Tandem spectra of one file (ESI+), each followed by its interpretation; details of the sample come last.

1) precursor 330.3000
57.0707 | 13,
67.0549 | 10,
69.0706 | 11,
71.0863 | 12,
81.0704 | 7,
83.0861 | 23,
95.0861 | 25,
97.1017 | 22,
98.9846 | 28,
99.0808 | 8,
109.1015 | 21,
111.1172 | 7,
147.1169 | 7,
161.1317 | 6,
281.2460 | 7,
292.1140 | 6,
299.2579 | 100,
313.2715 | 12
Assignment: Ion formula C19H40NO3+; adduct and structure open. (p = 1.00). tR 4.7 min.
Peaks: 57.0707 = C4H9+; 67.0549 = C5H7+; 69.0706 = C5H9+; 71.0863 = C5H11+; 81.0704 = C6H9+; 83.0861 = C6H11+; 95.0861 = C7H11+; 97.1017 = C7H13+; 99.0808 = C6H11O+; 109.1015 = C8H13+; 111.1172 = C8H15+; 147.1169 = C11H15+; 299.2579 = C18H35O3+ (loss of CH5N)

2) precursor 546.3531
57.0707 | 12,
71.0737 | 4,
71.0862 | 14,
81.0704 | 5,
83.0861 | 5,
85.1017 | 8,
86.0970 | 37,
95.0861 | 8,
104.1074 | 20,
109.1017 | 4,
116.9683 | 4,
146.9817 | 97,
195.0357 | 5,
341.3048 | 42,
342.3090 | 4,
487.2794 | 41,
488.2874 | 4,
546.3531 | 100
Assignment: Ion formula C26H54NNaO7P+; adduct and structure open. Likely class: Glycerophospholipids. (p = 1.00). tR 4.8 min.
Peaks: 57.0707 = C4H9+; 71.0862 = C5H11+; 81.0704 = C6H9+; 83.0861 = C6H11+; 85.1017 = C6H13+; 86.0970 = C5H12N+; 95.0861 = C7H11+; 104.1074 = C5H14NO+; 109.1017 = C8H13+; 146.9817 = C2H5NaO4P+; 341.3048 = C21H41O3+; 487.2794 = C23H45NaO7P+ (loss of C3H9N); 546.3531 = C26H54NNaO7P+ precursor

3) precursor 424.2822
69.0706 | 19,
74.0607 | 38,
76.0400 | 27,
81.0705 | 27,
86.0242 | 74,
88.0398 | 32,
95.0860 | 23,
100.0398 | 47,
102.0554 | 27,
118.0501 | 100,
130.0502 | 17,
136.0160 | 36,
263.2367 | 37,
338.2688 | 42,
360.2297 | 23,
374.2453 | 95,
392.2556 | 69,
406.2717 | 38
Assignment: Best formula C20H42NO6P as [M+H]+; not identified further. tR 4.9 min.
Peaks: 69.0706 = C5H9+; 74.0607 = C3H8NO+; 76.0400 = C2H6NO2+; 81.0705 = C6H9+; 86.0242 = C3H4NO2+; 88.0398 = C3H6NO2+; 95.0860 = C7H11+; 100.0398 = C4H6NO2+; 102.0554 = C4H8NO2+; 118.0501 = C4H8NO3+; 130.0502 = C5H8NO3+; 136.0160 = C3H7NO3P+; 338.2688 = C20H36NO3+ (loss of H7O3P); 360.2297 = C18H35NO4P+ (loss of C2H8O2); 374.2453 = C19H37NO4P+ (loss of CH6O2); 406.2717 = C20H41NO5P+ (loss of H2O)

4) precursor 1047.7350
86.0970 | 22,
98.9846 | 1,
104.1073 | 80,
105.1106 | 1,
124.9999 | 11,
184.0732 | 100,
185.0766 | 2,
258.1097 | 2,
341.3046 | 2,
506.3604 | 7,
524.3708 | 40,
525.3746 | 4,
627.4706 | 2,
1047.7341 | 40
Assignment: Ion formula C52H109N2O14P2+; adduct and structure open. Likely class: Glycerophospholipids. (p = 0.99). tR 5.0 min.
Peaks: 86.0970 = C5H12N+; 104.1073 = C5H14NO+; 124.9999 = C2H6O4P+; 184.0732 = C5H15NO4P+; 506.3604 = C26H53NO6P+; 1047.7341 = C52H109N2O14P2+ precursor

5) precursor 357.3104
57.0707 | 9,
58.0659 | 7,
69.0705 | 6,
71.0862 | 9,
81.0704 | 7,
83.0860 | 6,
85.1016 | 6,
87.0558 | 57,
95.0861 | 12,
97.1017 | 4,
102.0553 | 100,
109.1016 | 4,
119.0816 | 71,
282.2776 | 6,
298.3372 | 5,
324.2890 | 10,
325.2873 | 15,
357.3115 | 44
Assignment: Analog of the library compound (CCCCCCCCCCCCCCCC(=O)NCCCCC(=O)O); mass difference +0.9952, +N -CH. 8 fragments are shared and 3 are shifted. That gives C20H40N2O3 ([M+H]+). The link is tentative. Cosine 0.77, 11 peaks. tR 5.0 min.
Peaks: 57.0707 = C4H9+; 58.0659 = C3H8N+; 69.0705 = C5H9+; 71.0862 = C5H11+; 81.0704 = C6H9+; 83.0860 = C6H11+; 85.1016 = C6H13+; 87.0558 = C3H7N2O+; 95.0861 = C7H11+; 97.1017 = C7H13+; 102.0553 = C4H8NO2+; 109.1016 = C8H13+; 119.0816 = C4H11N2O2+; 357.3115 = C20H41N2O3+ precursor

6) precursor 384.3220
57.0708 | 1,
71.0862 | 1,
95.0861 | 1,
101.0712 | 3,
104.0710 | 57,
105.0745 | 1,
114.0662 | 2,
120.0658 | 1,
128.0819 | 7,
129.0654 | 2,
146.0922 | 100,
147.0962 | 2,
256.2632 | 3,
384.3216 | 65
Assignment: Likely formula C21H41N3O3 ([M+H]+, ion C21H42N3O3+). Likely class: Carboxylic acids and derivatives. (p = 0.91). tR 5.0 min.
Peaks: 104.0710 = C4H10NO2+; 128.0819 = C5H10N3O+; 146.0922 = C5H12N3O2+; 384.3216 = C21H42N3O3+ precursor
Candidates for C21H41N3O3 [M+H]+, with the chance of each: 0.15 CCCCCCCCCCCCCCCC(=O)NC(=N)N(C)CC(=O)OC (in silico); 0.85 none of these

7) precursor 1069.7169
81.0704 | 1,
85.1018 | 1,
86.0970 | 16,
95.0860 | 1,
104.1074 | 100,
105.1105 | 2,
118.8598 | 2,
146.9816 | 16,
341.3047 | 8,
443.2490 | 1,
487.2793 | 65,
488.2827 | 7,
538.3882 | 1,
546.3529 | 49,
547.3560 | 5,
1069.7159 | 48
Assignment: Ion formula C52H108N2NaO14P2+; adduct and structure open. Likely class: Glycerophospholipids. (p = 0.99). tR 5.0 min.
Peaks: 86.0970 = C5H12N+; 104.1074 = C5H14NO+; 146.9816 = C2H5NaO4P+; 1069.7159 = C52H108N2NaO14P2+ precursor

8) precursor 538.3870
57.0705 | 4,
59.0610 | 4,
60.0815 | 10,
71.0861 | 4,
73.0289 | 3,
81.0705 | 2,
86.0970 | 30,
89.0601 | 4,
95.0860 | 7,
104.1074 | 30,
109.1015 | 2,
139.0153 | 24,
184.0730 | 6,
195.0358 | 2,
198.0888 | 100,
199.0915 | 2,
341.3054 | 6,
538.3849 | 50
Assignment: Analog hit: LPC 18:0 or its isomer PC O-18:0 | [M]+ | delta +14.0157 | +CH2. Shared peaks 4, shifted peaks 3. Ion formula C27H57NO7P+. Likely change: one more CH2 (methylated form or homolog). The formula is firmer than the structure. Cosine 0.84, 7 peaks. tR 5.2 min.
Peaks: 60.0815 = C3H10N+; 86.0970 = C5H12N+; 104.1074 = C5H14NO+; 139.0153 = C3H8O4P+; 184.0730 = C5H15NO4P+; 198.0888 = C6H17NO4P+; 538.3849 = C27H57NO7P+ precursor

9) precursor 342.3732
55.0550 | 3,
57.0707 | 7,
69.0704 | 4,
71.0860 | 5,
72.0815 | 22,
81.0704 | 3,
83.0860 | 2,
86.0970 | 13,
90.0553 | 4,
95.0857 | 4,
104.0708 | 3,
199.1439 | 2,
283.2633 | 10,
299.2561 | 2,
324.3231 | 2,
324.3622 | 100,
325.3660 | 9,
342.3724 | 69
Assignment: Likely formula C22H47NO ([M+H]+, ion C22H48NO+). (p = 0.99). tR 5.2 min.
Peaks: 57.0707 = C4H9+; 71.0860 = C5H11+; 72.0815 = C4H10N+; 86.0970 = C5H12N+; 95.0857 = C7H11+; 324.3622 = C22H46N+ (loss of H2O); 342.3724 = C22H48NO+ precursor

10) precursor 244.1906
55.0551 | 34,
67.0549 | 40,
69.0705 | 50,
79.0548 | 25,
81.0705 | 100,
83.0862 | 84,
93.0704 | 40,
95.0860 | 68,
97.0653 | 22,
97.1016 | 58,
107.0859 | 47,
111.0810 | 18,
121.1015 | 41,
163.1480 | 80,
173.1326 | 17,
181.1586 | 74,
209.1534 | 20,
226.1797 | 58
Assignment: Likely formula C13H25NO3 ([M+H]+, ion C13H26NO3+). Likely class: Fatty Acyls. (p = 0.92). tR 5.4 min.
Peaks: 55.0551 = C4H7+; 67.0549 = C5H7+; 69.0705 = C5H9+; 79.0548 = C6H7+; 81.0705 = C6H9+; 83.0862 = C6H11+; 93.0704 = C7H9+; 95.0860 = C7H11+; 97.0653 = C6H9O+; 97.1016 = C7H13+; 107.0859 = C8H11+; 111.0810 = C7H11O+; 121.1015 = C9H13+; 163.1480 = C12H19+ (loss of CH7NO3); 173.1326 = C13H17+ (loss of H9NO3); 181.1586 = C12H21O+ (loss of CH5NO2); 209.1534 = C13H21O2+ (loss of H2O + NH3)
Candidates for C13H25NO3 [M+H]+, with the chance of each: 0.13 13-amino-13-oxotridecanoic acid, NC(=O)CCCCCCCCCCCC(=O)O (in silico); 0.87 none of these

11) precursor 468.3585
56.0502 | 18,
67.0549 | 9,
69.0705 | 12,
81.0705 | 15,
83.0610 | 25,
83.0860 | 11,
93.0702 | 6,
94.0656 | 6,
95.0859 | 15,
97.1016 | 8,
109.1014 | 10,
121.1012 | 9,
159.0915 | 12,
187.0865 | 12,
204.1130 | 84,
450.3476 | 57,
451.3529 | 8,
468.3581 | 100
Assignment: Likely formula C29H45N3O2 ([M+H]+, ion C29H46N3O2+). Likely class: Azoles. (p = 0.99). tR 5.4 min.
Peaks: 56.0502 = C3H6N+; 67.0549 = C5H7+; 69.0705 = C5H9+; 81.0705 = C6H9+; 83.0610 = C4H7N2+; 83.0860 = C6H11+; 93.0702 = C7H9+; 94.0656 = C6H8N+; 95.0859 = C7H11+; 97.1016 = C7H13+; 109.1014 = C8H13+; 121.1012 = C9H13+; 159.0915 = C10H11N2+; 187.0865 = C11H11N2O+; 204.1130 = C11H14N3O+; 450.3476 = C29H44N3O+ (loss of H2O); 468.3581 = C29H46N3O2+ precursor

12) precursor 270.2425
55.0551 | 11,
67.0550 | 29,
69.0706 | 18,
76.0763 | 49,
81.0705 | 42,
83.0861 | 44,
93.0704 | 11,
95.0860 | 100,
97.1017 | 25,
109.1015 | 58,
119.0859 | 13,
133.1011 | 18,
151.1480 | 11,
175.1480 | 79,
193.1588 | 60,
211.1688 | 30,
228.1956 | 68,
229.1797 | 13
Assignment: Ion formula C16H32NO2+; adduct and structure open. (p = 0.90). tR 5.7 min.
Peaks: 55.0551 = C4H7+; 67.0550 = C5H7+; 69.0706 = C5H9+; 76.0763 = C3H10NO+; 81.0705 = C6H9+; 83.0861 = C6H11+; 93.0704 = C7H9+; 95.0860 = C7H11+; 97.1017 = C7H13+; 109.1015 = C8H13+; 119.0859 = C9H11+; 133.1011 = C10H13+; 151.1480 = C11H19+; 175.1480 = C13H19+ (loss of C3H13NO2); 193.1588 = C13H21O+ (loss of C3H11NO); 228.1956 = C13H26NO2+ (loss of C3H6)

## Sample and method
Species: Homo sapiens
MS platform: Q-Exactive MS
Study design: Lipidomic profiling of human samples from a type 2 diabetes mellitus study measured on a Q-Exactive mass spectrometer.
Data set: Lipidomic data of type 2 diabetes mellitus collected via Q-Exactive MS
